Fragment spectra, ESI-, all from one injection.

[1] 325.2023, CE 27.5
'57.0345' '7', '58.0060' '5', '97.0658' '4', '111.0817' '31', '123.0817' '4' <C8H11O->, '125.0974' '40' <C8H13O->, '127.1128' '16' <C8H15O->, '137.0974' '9' <C9H13O->, '151.1130' '5', '153.0918' '7' <C9H13O2->, '155.1079' '8' <C9H15O2->, '164.0847' '4', '165.0923' '6' <C10H13O2->, '171.1029' '23' <C9H15O3->, '195.1029' '5' <C11H15O3->, '199.0982' '4' <C10H15O4->, '201.1135' '98' <C10H17O4->, '202.1172' '4', '211.1338' '3' <C12H19O3->, '213.1135' '77' <C11H17O4->, '214.1172' '4', '245.1910' '4', '250.1216' '3', '289.1813' '29' <C18H25O3->, '307.1917' '51' <C18H27O4->, '325.2022' '100' <precursor>
Best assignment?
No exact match. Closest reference: a known compound, CCC(O)C=CC(O)C1CC(O)C(CCCCCCCC(=O)O)O1 ([M-H]- 343.2126), shifted by -18.0106 (-H2O). Ion formula C18H29O5-. The scaffold is a hypothesis.

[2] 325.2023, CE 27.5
'59.0138' '5' <C2H3O2->, '97.0295' '12' <C5H5O2->, '99.0088' '12' <C4H3O3->, '110.0377' '5', '125.0972' '8' <C8H13O->, '163.1131' '9' <C11H15O->, '181.1236' '28' <C11H17O2->, '207.1028' '57' <C12H15O3->, '208.1064' '3', '225.1133' '100' <C12H17O4->, '226.1172' '4', '243.1240' '21' <C12H19O5->, '307.1917' '7' <C18H27O4->, '325.2007' '4' <precursor>
What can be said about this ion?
C18H29O5-; most likely C18H30O5 as [M-H]-. No structure assigned. (p = 0.97).

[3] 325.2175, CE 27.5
'149.0973' '91' <C10H13O->, '150.1006' '4', '163.1130' '100' <C11H15O->, '164.1164' '4', '183.0121' '10', '325.2173' '96' <precursor>
Annotation?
C22H29O2-; most likely C22H30O2 as [M-H]-. No structure assigned. (p = 1.00).
Candidates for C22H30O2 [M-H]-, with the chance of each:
- 0.19 Cc1cc(Cc2cc(C)cc(C(C)(C)C)c2O)c(O)c(C(C)C)c1
- 0.05 Cc1cc(Cc2cccc(C(C)(C)C)c2O)c(O)c(C(C)(C)C)c1
- 0.04 Cc1cc(Cc2cc(C(C)(C)C)ccc2O)c(O)c(C(C)(C)C)c1
- 0.03 Cc1cc(O)c(C(C)C)cc1Cc1cc(C(C)(C)C)c(O)cc1C
- 0.03 Cc1cc(C(C)(C)C)cc(Cc2cc(C(C)(C)C)ccc2O)c1O (in silico)
- 0.66 not listed

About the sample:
Species named by the depositors: Aconitum carmichaelii
Acquired on: Q Exactive
Data set: Reference metabolome of Aconitum carmichaelii, several tissues, redundant spectra removed
